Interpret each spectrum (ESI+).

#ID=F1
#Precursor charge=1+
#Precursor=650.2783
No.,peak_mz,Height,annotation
1,171.0765,136,C7H11N2O3+
2,177.1023,64,C10H13N2O+
3,188.1030,89,C7H14N3O3+
4,189.0871,893,C7H13N2O4+
5,240.0982,88,C10H14N3O4+
6,258.1087,999,C10H16N3O5+
7,259.1127,55,
8,276.1193,228,C10H18N3O6+
9,315.1303,69,C12H19N4O6+
10,371.1562,37,
11,416.1940,38,
12,428.1779,167,C17H26N5O8+
13,434.2036,308,
14,435.2080,38,
15,444.1878,57,
16,446.1885,768,C17H28N5O9+
17,447.1913,80,
18,462.1985,169,
Interpretation: C28H40N7O11+; most likely C28H39N7O11 as [M+H]+. No structure assigned. Likely class: Carboxylic acids and derivatives. RT = 85 s

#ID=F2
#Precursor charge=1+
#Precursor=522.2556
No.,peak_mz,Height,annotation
1,115.0867,33,
2,129.1025,37,
3,136.0759,47,C8H10NO+
4,141.1024,361,C7H13N2O+
5,145.0973,40,C6H13N2O2+
6,169.0974,999,C8H13N2O2+
7,170.1006,60,
8,173.0923,38,
9,182.0815,57,C9H12NO3+
10,187.1080,37,
11,252.1347,56,C12H18N3O3+
12,253.1186,171,C12H17N2O4+
13,261.1237,165,C14H17N2O3+
14,262.1274,46,
15,341.1815,31,
16,350.1715,979,C17H24N3O5+ loss of C7H12N2O3
17,351.1752,111,
18,504.2487,31,
Interpretation: C24H36N5O8+; most likely C24H35N5O8 as [M+H]+. No structure assigned. Likely class: Polypeptides. RT = 91 s

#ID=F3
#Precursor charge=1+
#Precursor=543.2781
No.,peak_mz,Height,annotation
1,129.1023,90,
2,132.0657,131,C5H10NO3+
3,155.0817,50,C7H11N2O2+
4,171.0766,548,C7H11N2O3+
5,188.1031,455,C7H14N3O3+
6,197.1284,58,C10H17N2O2+
7,245.1499,109,C11H21N2O4+
8,256.1658,196,C12H22N3O3+
9,284.1607,999,C13H22N3O4+
10,285.1642,88,
11,299.1352,202,C12H19N4O5+
12,341.1824,71,C15H25N4O5+
13,384.2245,479,
14,385.2280,63,
15,412.2194,384,C18H30N5O6+ loss of C5H9NO3
16,415.2190,409,C18H31N4O7+ loss of C5H8N2O2
17,416.2218,60,
18,543.2801,70,precursor
Interpretation: C23H39N6O9+; most likely C23H38N6O9 as [M+H]+. No structure assigned. RT = 100 s

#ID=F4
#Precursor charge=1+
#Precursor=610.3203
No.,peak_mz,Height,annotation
1,110.0714,198,C5H8N3+
2,120.0810,171,
3,127.0866,741,C6H11N2O+
4,129.1023,300,
5,155.0816,747,C7H11N2O2+
6,171.0766,385,C7H11N2O3+
7,189.0869,215,C7H13N2O4+
8,211.1442,159,C11H19N2O2+
9,229.1549,154,C11H21N2O3+
10,268.1291,224,C12H18N3O4+
11,286.1399,873,C12H20N3O5+
12,286.1760,313,C13H24N3O4+
13,325.1510,149,C14H21N4O5+
14,343.1623,239,C14H23N4O6+
15,456.2458,298,C20H34N5O7+ loss of C7H10N2O2
16,535.2872,307,C25H39N6O7+ loss of C2H5NO2
17,553.2991,195,C25H41N6O8+ loss of C2H3NO
18,610.3223,999,precursor
Interpretation: C27H44N7O9+; most likely C27H43N7O9 as [M+H]+. No structure assigned. RT = 107 s

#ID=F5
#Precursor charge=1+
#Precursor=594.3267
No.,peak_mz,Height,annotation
1,127.0867,48,C6H11N2O+
2,155.0816,161,C7H11N2O2+
3,169.1337,127,C9H17N2O+
4,187.1079,95,C8H15N2O3+
5,238.0935,88,C9H12N5O3+
6,244.1294,165,C10H18N3O4+
7,252.1344,76,C12H18N3O3+
8,254.1501,69,C12H20N3O3+
9,323.2080,430,
10,324.2113,45,
11,351.2030,341,
12,380.2296,154,
13,390.2142,65,
14,408.2245,476,C19H30N5O5+ loss of C8H14N2O3
15,409.2279,77,
16,440.2507,274,C20H34N5O6+ loss of C7H10N2O2
17,497.2724,119,C22H37N6O7+ loss of C5H7NO
18,594.3252,999,precursor
Interpretation: C27H44N7O8+; most likely C27H43N7O8 as [M+H]+. No structure assigned. Likely class: Polypeptides. RT = 108 s

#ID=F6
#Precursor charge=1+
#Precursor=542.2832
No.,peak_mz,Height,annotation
1,110.0713,79,C5H8N3+
2,129.1024,102,
3,155.0817,49,C7H11N2O2+
4,157.0974,999,C7H13N2O2+
5,183.1492,60,C10H19N2O+
6,185.0923,641,C8H13N2O3+
7,195.1132,51,C10H15N2O2+
8,199.1078,182,C9H15N2O3+
9,227.1029,337,C10H15N2O4+
10,243.1342,89,C11H19N2O4+
11,245.1133,83,C10H17N2O5+
12,264.1342,69,C13H18N3O3+
13,282.1452,109,C13H20N3O4+
14,358.1977,393,C16H28N3O6+ loss of C8H12N2O3
15,383.1935,54,C17H27N4O6+ loss of C7H13NO3
16,411.1881,142,C18H27N4O7+ loss of C6H13NO2
17,455.2504,395,C21H35N4O7+ loss of C3H5NO2
18,542.2820,146,precursor
Interpretation: C24H40N5O9+; most likely C24H39N5O9 as [M+H]+. No structure assigned. Likely class: Polypeptides. RT = 133 s.
Chance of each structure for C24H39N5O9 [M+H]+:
12% CC(C)CC(NC(=O)C(CCC(=O)O)NC(=O)C1CCCN1C(=O)C1CCCN1C(=O)C(N)CO)C(=O)O (in silico)
8% CCC(C)C(NC(=O)C(CCC(=O)O)NC(=O)C1CCCN1C(=O)C1CCCN1C(=O)C(N)CO)C(=O)O (in silico)
80% none of these

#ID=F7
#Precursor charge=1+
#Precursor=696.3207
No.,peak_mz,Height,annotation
1,120.0809,963,
2,136.0758,293,C8H10NO+
3,175.0717,309,C6H11N2O4+
4,196.1445,502,C10H18N3O+
5,197.1286,959,C10H17N2O2+
6,214.1550,999,C10H20N3O2+
7,224.1394,376,C11H18N3O2+
8,225.1236,610,C11H17N2O3+
9,242.1496,324,C11H20N3O3+
10,253.1188,353,C12H17N2O4+
11,332.1248,274,
12,339.1664,584,
13,340.1508,483,
14,357.1773,308,C15H25N4O6+
15,409.1723,654,
16,426.1988,440,
17,427.1818,592,
18,678.3083,549,C30H44N7O11+ loss of H2O
Interpretation: C30H46N7O12+; most likely C30H45N7O12 as [M+H]+. No structure assigned. Likely class: Polypeptides. RT = 138 s

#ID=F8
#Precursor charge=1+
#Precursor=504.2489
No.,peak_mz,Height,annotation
1,115.0867,49,C5H11N2O+
2,155.0816,42,C7H11N2O2+
3,183.1493,529,C10H19N2O+
4,211.1443,474,C11H19N2O2+
5,224.1033,37,
6,242.1137,999,C10H16N3O4+
7,243.1176,56,
8,263.1426,101,
9,268.1658,47,C13H22N3O3+
10,327.2030,475,C15H27N4O4+ loss of C6H11NO3S
11,328.2064,47,
12,337.1872,37,
13,355.1980,145,C16H27N4O5+ loss of C5H11NO2S
14,360.1955,391,C16H30N3O4S+ loss of C5H8N2O3
15,361.1987,44,
16,365.2186,37,
17,393.2137,32,
18,417.2167,36,
Interpretation: C21H38N5O7S+; most likely C21H37N5O7S as [M+H]+. No structure assigned. Likely class: Polypeptides. RT = 140 s

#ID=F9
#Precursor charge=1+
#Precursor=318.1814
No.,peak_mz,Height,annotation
1,107.0491,71,C7H7O+
2,120.0808,78,
3,126.0914,292,C7H12NO+ loss of C10H12N2O2
4,129.1022,77,
5,136.0758,363,C8H10NO+ loss of C9H14N2O2
6,144.0444,120,C9H6NO+ loss of C8H18N2O2
7,171.1129,121,C8H15N2O2+ loss of C9H9NO
8,183.0112,118,
9,200.0377,78,
10,246.0433,90,
11,249.1599,151,C14H21N2O2+ loss of C3H3NO
12,258.1603,94,C15H20N3O+ loss of C2H4O2
13,259.1443,999,C15H19N2O2+ loss of C2H5NO
14,260.1478,95,
15,276.1708,858,C15H22N3O2+ loss of C2H2O
16,277.1549,739,C15H21N2O3+ loss of C2H3N
17,278.1582,63,
18,318.1814,766,precursor
Interpretation: The ion is C17H24N3O3+. RT = 145 s

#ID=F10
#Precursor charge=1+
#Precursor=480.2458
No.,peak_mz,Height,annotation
1,127.0866,45,C6H11N2O+
2,141.1023,80,C7H13N2O+
3,166.0864,209,C9H12NO2+
4,169.0972,109,C8H13N2O2+
5,186.1238,999,C8H16N3O2+
6,187.1272,47,
7,197.0920,44,C9H13N2O3+
8,201.1234,44,C9H17N2O3+
9,214.1187,396,C9H16N3O3+
10,221.1286,46,C12H17N2O2+
11,249.1236,116,C13H17N2O3+
12,253.1297,41,C11H17N4O3+
13,267.1341,571,C13H19N2O4+
14,268.1377,48,
15,297.1559,39,
16,298.1400,60,C13H20N3O5+ loss of C9H14N2O2
17,315.1664,115,C13H23N4O5+ loss of C9H11NO2
18,358.1764,37,
Interpretation: C22H34N5O7+; most likely C22H33N5O7 as [M+H]+. No structure assigned. Likely class: Polypeptides. RT = 149 s.
Chance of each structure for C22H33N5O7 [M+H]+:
10% CC(C)C(NC(=O)C(N)CC(N)=O)C(=O)NC(C(=O)NC(Cc1ccccc1)C(=O)O)C(C)O (in silico)
90% none of these

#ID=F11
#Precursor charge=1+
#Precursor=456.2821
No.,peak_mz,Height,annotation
1,129.1023,92,
2,136.0758,164,C8H10NO+
3,143.1181,83,C7H15N2O+
4,155.0816,269,C7H11N2O2+
5,165.0548,105,C9H9O3+
6,182.0814,168,C9H12NO3+
7,183.1494,237,C10H19N2O+
8,189.1236,83,C8H17N2O3+
9,211.1443,253,C11H19N2O2+
10,229.1550,106,C11H21N2O3+
11,240.1709,85,C12H22N3O2+
12,247.1081,91,C13H15N2O3+
13,268.1659,465,C13H22N3O3+ loss of C8H16N2O3
14,343.1981,999,C15H27N4O5+ loss of C6H11NO
15,344.2008,118,
16,353.2552,227,C18H33N4O3+ loss of C3H5NO3
17,381.2504,96,C19H33N4O4+ loss of C2H5NO2
18,456.2823,304,precursor
Interpretation: C21H38N5O6+; most likely C21H37N5O6 as [M+H]+. No structure assigned. Likely class: Polypeptides. RT = 150 s

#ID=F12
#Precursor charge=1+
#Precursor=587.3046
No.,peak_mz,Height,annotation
1,129.1024,46,
2,143.0819,39,
3,143.1180,57,C7H15N2O+
4,171.0766,345,C7H11N2O3+
5,171.1128,47,C8H15N2O2+
6,188.1031,66,C7H14N3O3+
7,229.1549,48,C11H21N2O3+
8,247.1291,141,C10H19N2O5+
9,256.1659,129,C12H22N3O3+
10,284.1608,403,C13H22N3O4+
11,285.1643,30,
12,304.1503,27,
13,341.1824,71,C15H25N4O5+
14,399.1877,32,
15,417.1984,999,C17H29N4O8+ loss of C8H14N2O2
16,418.2016,111,
17,426.2714,77,
18,454.2668,44,
Interpretation: C25H43N6O10+; most likely C25H42N6O10 as [M+H]+. No structure assigned. Likely class: Carboxylic acids and derivatives. RT = 152 s

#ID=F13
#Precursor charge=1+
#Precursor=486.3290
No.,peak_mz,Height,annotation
1,129.1022,49,
2,136.0759,48,C8H10NO+
3,157.1338,390,C8H17N2O+
4,185.1286,999,C9H17N2O2+
5,185.1650,306,C10H21N2O+
6,186.1319,60,
7,189.1235,175,C8H17N2O3+
8,199.0866,60,C12H11N2O+
9,207.1130,72,C11H15N2O2+
10,213.1599,461,C11H21N2O2+
11,215.1393,40,C10H19N2O3+
12,253.1914,145,C14H25N2O2+
13,298.2128,720,C15H28N3O3+ loss of C8H16N2O3
14,299.2162,78,
15,302.2078,68,C14H28N3O4+ loss of C9H16N2O2
16,312.1709,116,
17,369.2868,40,C19H37N4O3+ loss of C4H7NO3
18,397.2815,46,C20H37N4O4+ loss of C3H7NO2
Interpretation: C23H44N5O6+; most likely C23H43N5O6 as [M+H]+. No structure assigned. RT = 157 s

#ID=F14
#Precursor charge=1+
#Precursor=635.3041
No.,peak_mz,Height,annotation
1,120.0808,48,
2,129.1023,49,
3,143.0816,58,C6H11N2O2+
4,143.1181,50,C7H15N2O+
5,159.1130,88,C7H15N2O2+
6,166.0865,46,C9H12NO2+
7,171.0766,267,C7H11N2O3+
8,187.0715,65,C7H11N2O4+
9,272.1244,79,C11H18N3O5+
10,277.1186,277,C14H17N2O4+
11,295.1292,60,C14H19N2O5+
12,300.1193,784,C12H18N3O6+
13,301.1231,53,
14,318.1295,62,C12H20N3O7+
15,342.1665,56,C15H24N3O6+
16,447.1876,71,C21H27N4O7+ loss of C8H16N2O3
17,465.1985,999,C21H29N4O8+ loss of C8H14N2O2
18,466.2018,145,
Interpretation: C29H43N6O10+; most likely C29H42N6O10 as [M+H]+. No structure assigned. Likely class: Carboxylic acids and derivatives. RT = 158 s

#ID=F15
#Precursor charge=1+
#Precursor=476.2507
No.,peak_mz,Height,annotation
1,120.0808,119,
2,127.0867,84,C6H11N2O+
3,129.1023,68,
4,133.0860,45,
5,155.0816,180,C7H11N2O2+
6,217.1338,458,C13H17N2O+
7,223.1079,181,C11H15N2O3+
8,229.1548,107,C11H21N2O3+
9,245.1286,398,C14H17N2O2+
10,254.1500,153,C12H20N3O3+
11,263.1393,173,C14H19N2O3+
12,274.1552,69,C15H20N3O2+
13,302.1502,176,C16H20N3O3+ loss of C7H14N2O3
14,320.1607,999,C16H22N3O4+ loss of C7H12N2O2
15,321.1641,92,
16,373.2238,214,C20H29N4O3+ loss of C3H5NO3
17,377.1822,339,C18H25N4O5+ loss of C5H9NO
18,476.2498,59,precursor
Interpretation: C23H34N5O6+; most likely C23H33N5O6 as [M+H]+. No structure assigned. Likely class: Polypeptides. RT = 163 s.
Chance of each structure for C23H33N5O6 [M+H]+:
24% CC(C)C(N)C(=O)NCC(=O)N1CCCC1C(=O)NC(Cc1ccccc1)C(=O)NCC(=O)O (in silico)
76% none of these

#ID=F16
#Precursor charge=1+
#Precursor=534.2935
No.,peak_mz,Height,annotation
1,120.0809,115,
2,129.1024,46,
3,169.1337,727,C9H17N2O+
4,173.0924,51,C7H13N2O3+
5,183.1132,40,C9H15N2O2+
6,185.0924,38,
7,197.1286,999,C10H17N2O2+
8,198.1321,60,
9,213.1235,53,C10H17N2O3+
10,229.1550,139,C11H21N2O3+
11,239.1027,68,C11H15N2O4+
12,252.1345,138,C12H18N3O3+
13,265.1548,111,C14H21N2O3+
14,270.1452,55,C12H20N3O4+
15,332.1606,85,C17H22N3O4+
16,341.2184,41,C16H29N4O4+ loss of C10H11NO3
17,362.2078,535,C19H28N3O4+ loss of C7H12N2O3
18,363.2108,70,
Interpretation: C26H40N5O7+; most likely C26H39N5O7 as [M+H]+. No structure assigned. Likely class: Polypeptides. RT = 165 s

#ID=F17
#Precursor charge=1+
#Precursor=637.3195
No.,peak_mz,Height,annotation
1,120.0809,46,
2,199.1807,65,C11H23N2O+
3,202.0823,81,C7H12N3O4+
4,212.0668,35,
5,217.1338,67,C13H17N2O+
6,227.1757,56,C12H23N2O2+
7,230.0774,769,C8H12N3O5+
8,245.1287,75,C14H17N2O2+
9,284.1242,38,
10,295.1656,88,C15H23N2O4+
11,308.1241,38,
12,315.1665,119,
13,325.1507,63,
14,326.1349,91,C14H20N3O6+
15,343.1616,999,
16,344.1649,100,
17,350.1714,117,C17H24N3O5+
18,468.2823,45,
Interpretation: C29H45N6O10+; most likely C29H44N6O10 as [M+H]+. No structure assigned. RT = 170 s

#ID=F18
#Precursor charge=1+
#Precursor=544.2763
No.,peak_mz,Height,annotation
1,110.0714,131,C5H8N3+
2,125.0711,187,C6H9N2O+
3,129.1023,92,
4,156.0770,141,C6H10N3O2+
5,159.0918,62,C10H11N2+
6,183.1491,45,C10H19N2O+
7,199.1081,43,C9H15N2O3+
8,207.1129,106,C11H15N2O2+
9,229.1548,87,C11H21N2O3+
10,256.1447,372,C15H18N3O+
11,261.1450,51,C11H21N2O5+
12,272.1760,70,C16H22N3O+
13,284.1396,999,C16H18N3O2+
14,285.1429,89,
15,300.1710,73,C17H22N3O2+
16,330.2026,54,C15H28N3O5+
17,397.2237,94,
18,544.2735,93,precursor
Interpretation: C27H38N5O7+; most likely C27H37N5O7 as [M+H]+. No structure assigned. Likely class: Polypeptides. RT = 175 s

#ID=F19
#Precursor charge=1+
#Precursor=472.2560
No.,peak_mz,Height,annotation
1,125.0710,39,
2,126.0551,27,
3,159.0918,274,C10H11N2+
4,183.1493,489,C10H19N2O+
5,184.1527,25,
6,211.1443,447,C11H19N2O2+
7,212.1477,30,
8,245.0923,419,C13H13N2O3+
9,246.0958,30,
10,256.1447,149,C15H18N3O+
11,262.1188,347,C13H16N3O3+
12,263.1393,30,
13,284.1396,405,C16H18N3O2+ loss of C8H16N2O3
14,285.1431,36,
15,359.1717,999,C18H23N4O4+ loss of C6H11NO
16,360.1745,106,
17,397.2239,93,C22H29N4O3+ loss of C2H5NO2
18,472.2558,239,precursor
Interpretation: C24H34N5O5+; most likely C24H33N5O5 as [M+H]+. No structure assigned. Likely class: Polypeptides. RT = 185 s.
Chance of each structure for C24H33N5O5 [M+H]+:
5% CC(C)CC(N)C(=O)N1CCCC1C(=O)NC(Cc1c[nH]c2ccccc12)C(=O)NCC(=O)O (in silico)
5% CCC(C)C(N)C(=O)N1CCCC1C(=O)NC(Cc1c[nH]c2ccccc12)C(=O)NCC(=O)O (in silico)
90% none of these

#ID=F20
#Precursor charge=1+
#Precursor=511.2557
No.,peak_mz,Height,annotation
1,120.0809,999,
2,121.0841,43,
3,155.0817,49,C7H11N2O2+
4,166.0864,107,C9H12NO2+
5,171.1130,485,C8H15N2O2+
6,199.1079,421,C9H15N2O3+
7,217.1339,195,C13H17N2O+
8,229.1549,40,C11H21N2O3+
9,245.1288,284,C14H17N2O2+
10,263.1394,122,C14H19N2O3+
11,313.1551,354,C18H21N2O3+ loss of C9H14N2O3
12,314.1588,47,
13,328.1653,60,C18H22N3O3+ loss of C9H13NO3
14,346.1767,223,C18H24N3O4+ loss of C9H11NO2
15,364.1851,38,
16,410.2079,238,C23H28N3O4+ loss of C4H7NO2
17,411.2100,46,
18,511.2555,163,precursor
Interpretation: C27H35N4O6+; most likely C27H34N4O6 as [M+H]+. No structure assigned. Likely class: Polypeptides. RT = 204 s.
Chance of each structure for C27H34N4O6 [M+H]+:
19% CC(O)C(N)C(=O)N1CCCC1C(=O)NC(Cc1ccccc1)C(=O)NC(Cc1ccccc1)C(=O)O (in silico)
81% none of these

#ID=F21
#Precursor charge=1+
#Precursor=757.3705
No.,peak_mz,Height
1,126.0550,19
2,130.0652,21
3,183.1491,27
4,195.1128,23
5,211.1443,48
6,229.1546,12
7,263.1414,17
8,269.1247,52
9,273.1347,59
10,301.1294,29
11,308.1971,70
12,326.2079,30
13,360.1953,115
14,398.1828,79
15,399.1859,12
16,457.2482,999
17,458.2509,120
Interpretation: Unassigned. RT = 236 s

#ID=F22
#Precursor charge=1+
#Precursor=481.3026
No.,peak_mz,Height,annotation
1,120.0809,11,
2,126.0551,29,
3,140.0706,68,C7H10NO2+
4,156.0770,16,
5,167.1181,11,
6,195.1130,43,C10H15N2O2+
7,225.1597,15,
8,229.1549,663,C11H21N2O3+
9,230.1585,54,
10,253.1553,23,
11,307.1085,14,
12,326.2077,999,C16H28N3O4+ loss of C8H13NO2
13,327.2111,104,
Interpretation: C24H41N4O6+; most likely C24H40N4O6 as [M+H]+. No structure assigned. Likely class: Polypeptides. RT = 241 s.
Chance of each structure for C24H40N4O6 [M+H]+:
12% CCC(C)C(NC(=O)C1CCCN1C(=O)C1CCCN1C(=O)C(NC(C)=O)C(C)CC)C(=O)O (in silico)
6% CCC(C)C(NC(C)=O)C(=O)N1CCCC1C(=O)N1CCCC1C(=O)NC(CC(C)C)C(=O)O (in silico)
82% none of these

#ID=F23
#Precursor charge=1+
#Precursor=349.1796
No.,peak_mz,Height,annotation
1,107.0856,28,
2,116.0165,128,C4H6NOS+
3,130.0500,32,
4,135.1169,95,C10H15+
5,144.0115,159,C5H6NO2S+
6,153.1275,999,C10H17O+ loss of C5H12N2O4S
7,154.1307,66,
8,162.0221,743,C5H8NO3S+ loss of C10H21NO2
9,163.0257,28,
10,171.1381,22,
11,228.1419,201,C12H22NOS+ loss of C3H7NO4
12,246.1524,147,C12H24NO2S+ loss of C3H5NO3
13,256.1367,107,C13H22NO2S+ loss of C2H7NO3
14,313.1581,23,
15,314.1424,56,C15H24NO4S+ loss of H2O + NH3
16,331.1685,19,
17,332.1528,49,C15H26NO5S+ loss of NH3
18,349.1800,34,precursor
Interpretation: C15H29N2O5S+; most likely C15H28N2O5S as [M+H]+. No structure assigned. Likely class: Carboxylic acids and derivatives. RT = 255 s

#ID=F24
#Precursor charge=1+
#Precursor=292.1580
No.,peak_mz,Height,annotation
1,107.0856,64,C8H11+ loss of C5H15NO4S
2,109.1011,30,
3,111.0805,32,
4,115.0754,26,
5,135.1169,480,C10H15+ loss of C3H11NO4S
6,143.0890,216,C8H15S+ loss of C5H11NO4
7,153.1275,999,C10H17O+ loss of C3H9NO3S
8,154.1308,58,
9,171.1380,241,C10H19O2+ loss of C3H7NO2S
10,185.0996,30,
11,227.9384,112,
12,245.9490,54,
13,246.1523,57,C12H24NO2S+ loss of CH2O2
14,251.1255,40,
15,274.1469,36,
16,275.1313,461,C13H23O4S+ loss of NH3
17,276.1344,34,
18,292.1580,76,precursor
Interpretation: The ion is C13H26NO4S+. Likely class: Carboxylic acids and derivatives. RT = 260 s

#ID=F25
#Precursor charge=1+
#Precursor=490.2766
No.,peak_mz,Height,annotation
1,120.0655,104,
2,120.0809,14,
3,123.0805,18,
4,130.0499,57,C5H8NO3+
5,171.0765,19,
6,189.0872,35,
7,199.0717,19,
8,200.0555,38,
9,210.1854,15,
10,217.0821,449,C8H13N2O5+
11,218.0857,32,
12,228.1960,999,C13H26NO2+
13,229.1187,22,
14,229.1996,79,
15,235.0925,246,C8H15N2O6+
16,236.0957,13,
17,256.1909,230,C14H26NO3+
18,257.1939,21,
Interpretation: The ion is C22H40N3O9+. RT = 272 s

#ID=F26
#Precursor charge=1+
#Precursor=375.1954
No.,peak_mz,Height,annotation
1,107.0856,75,C8H11+
2,116.0166,138,C4H6NOS+
3,119.0856,93,C9H11+
4,123.0805,46,C8H11O+
5,133.1012,67,C10H13+
6,135.1170,74,C10H15+
7,137.1326,409,C10H17+
8,144.0115,150,C5H6NO2S+
9,161.1326,342,C12H17+
10,162.0221,999,C5H8NO3S+
11,169.1049,37,
12,179.0486,73,
13,179.1432,402,C12H19O+ loss of C5H12N2O4S
14,254.1576,121,C14H24NOS+ loss of C3H7NO4
15,255.1414,84,C14H23O2S+ loss of C3H8N2O3
16,272.1681,83,C14H26NO2S+ loss of C3H5NO3
17,282.1525,99,C15H24NO2S+ loss of C2H7NO3
18,358.1687,59,C17H28NO5S+ loss of NH3
Interpretation: C17H31N2O5S+; most likely C17H30N2O5S as [M+H]+. No structure assigned. Likely class: Carboxylic acids and derivatives. RT = 289 s

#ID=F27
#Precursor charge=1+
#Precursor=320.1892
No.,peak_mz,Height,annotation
1,101.0598,53,C5H9O2+
2,107.0856,107,C8H11+
3,111.0805,75,C7H11O+
4,115.0755,75,C6H11O2+
5,121.1013,83,C9H13+ loss of C6H17NO4S
6,125.0962,88,C8H13O+ loss of C7H17NO3S
7,135.1170,84,C10H15+ loss of C5H15NO4S
8,139.1120,51,C9H15O+ loss of C6H15NO3S
9,163.1483,821,C12H19+ loss of C3H11NO4S
10,164.1517,60,
11,171.1203,257,C10H19S+ loss of C5H11NO4
12,181.1589,999,C12H21O+ loss of C3H9NO3S
13,182.1622,64,
14,199.1694,270,C12H23O2+ loss of C3H7NO2S
15,274.1844,74,C14H28NO2S+ loss of CH2O2
16,279.1206,98,
17,303.1628,472,C15H27O4S+ loss of NH3
18,320.1895,100,precursor
Interpretation: The ion is C15H30NO4S+. Likely class: Carboxylic acids and derivatives. RT = 316 s

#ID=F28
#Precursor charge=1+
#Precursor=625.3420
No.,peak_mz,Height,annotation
1,255.1315,23,C10H20N2NaO4+
2,321.2154,10,
3,353.1321,8,
4,370.1590,10,
5,393.2000,92,C18H30N2NaO6+
6,394.2037,6,
7,411.2105,38,
8,412.1686,7,
9,450.2577,13,
10,466.2534,11,
11,468.2318,14,C20H35N3NaO8+ loss of C8H15NO2
12,494.2478,20,C22H37N3NaO8+ loss of C6H13NO2
13,512.2582,328,C22H39N3NaO9+ loss of C6H11NO
14,513.2612,37,
15,525.2542,10,
16,581.3146,18,C26H46N4NaO9+ loss of C2H4O
17,607.3327,16,C28H48N4NaO9+ loss of H2O
18,625.3425,999,precursor
Interpretation: C28H50N4NaO10+; most likely C28H50N4O10 as [M+Na]+. No structure assigned. This ion alone may not settle the call. RT = 318 s

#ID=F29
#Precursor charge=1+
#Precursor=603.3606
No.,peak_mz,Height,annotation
1,132.1020,95,C6H14NO2+
2,144.0656,45,C6H10NO3+
3,171.0765,77,C7H11N2O3+
4,189.0871,332,C7H13N2O4+
5,199.0713,47,C8H11N2O4+
6,215.1392,81,C10H19N2O3+
7,217.0821,413,C8H13N2O5+
8,228.1960,999,C13H26NO2+
9,229.1185,75,C10H17N2O4+
10,229.1995,84,
11,233.1497,267,C10H21N2O4+
12,256.1909,677,C14H26NO3+
13,257.1942,55,
14,284.1607,79,C13H22N3O4+
15,312.1556,64,C14H22N3O5+
16,330.1661,324,C14H24N3O6+
17,348.1769,55,C14H26N3O7+
18,371.2180,208,C18H31N2O6+
Interpretation: C28H51N4O10+; most likely C28H50N4O10 as [M+H]+. No structure assigned. RT = 319 s

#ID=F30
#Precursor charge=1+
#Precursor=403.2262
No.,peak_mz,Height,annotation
1,107.0856,58,C8H11+
2,109.1014,150,C8H13+
3,116.0165,195,C4H6NOS+
4,123.0806,60,C8H11O+
5,123.1168,62,C9H15+
6,125.0961,94,C8H13O+
7,133.1013,73,C10H13+
8,137.0960,60,C9H13O+
9,144.0115,218,C5H6NO2S+
10,162.0220,999,C5H8NO3S+
11,165.1639,226,C12H21+
12,189.1638,267,C14H21+
13,207.1745,664,C14H23O+ loss of C5H12N2O4S
14,257.1570,117,C14H25O2S+ loss of C5H10N2O3
15,282.1890,125,C16H28NOS+ loss of C3H7NO4
16,300.1994,218,C16H30NO2S+ loss of C3H5NO3
17,310.1837,85,C17H28NO2S+ loss of C2H7NO3
18,386.1999,128,C19H32NO5S+ loss of NH3
Interpretation: The ion is C19H35N2O5S+. Likely class: Carboxylic acids and derivatives. RT = 330 s

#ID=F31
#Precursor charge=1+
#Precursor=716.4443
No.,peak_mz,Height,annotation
1,171.0766,56,C7H11N2O3+
2,187.1442,61,C9H19N2O2+
3,189.0871,122,C7H13N2O4+
4,215.1393,74,C10H19N2O3+
5,217.0820,84,C8H13N2O5+
6,228.1960,472,C13H26NO2+
7,245.1861,123,C12H25N2O3+
8,256.1909,999,C14H26NO3+
9,257.1944,80,
10,312.1555,131,C14H22N3O5+
11,371.2180,335,C18H31N2O6+
12,426.2597,62,C21H36N3O6+
13,428.2396,69,C20H34N3O7+
14,444.2719,70,C21H38N3O7+
15,454.2551,450,C22H36N3O7+
16,455.2583,62,
17,472.2658,102,C22H38N3O8+
18,567.3400,58,C28H47N4O8+ loss of C6H15NO3
Interpretation: C34H62N5O11+; most likely C34H61N5O11 as [M+H]+. No structure assigned. RT = 362 s

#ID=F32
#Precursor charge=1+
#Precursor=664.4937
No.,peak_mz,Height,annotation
1,109.1012,41,C8H13+
2,111.1169,24,
3,113.0597,17,
4,123.0417,16,
5,123.0805,29,
6,123.1168,33,
7,125.1328,13,
8,137.0579,11,
9,137.1328,33,
10,151.1483,12,
11,207.2106,16,
12,225.2214,21,
13,254.2483,11,
14,255.1216,11,
15,268.2639,12,
16,299.2576,14,
17,523.4722,999,C33H63O4+ loss of C2H8NO4P
18,524.4756,218,
Interpretation: Lipid: PE 30:0 (C35H70NO8P, [M+H]+). RT = 481 s

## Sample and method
Sample origin: Pseudomonas sp. GM80
Mass spectrometer: Q Exactive
Preparation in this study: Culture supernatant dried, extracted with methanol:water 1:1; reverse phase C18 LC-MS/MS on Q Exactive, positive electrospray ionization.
Strain: Pseudomonas sp. GM80
Method: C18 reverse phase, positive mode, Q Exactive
Material: culture supernatant
Medium: R2A
Extract: methanol-water (1:1)
Dataset: Populus trees 153 microbial isolates
Repository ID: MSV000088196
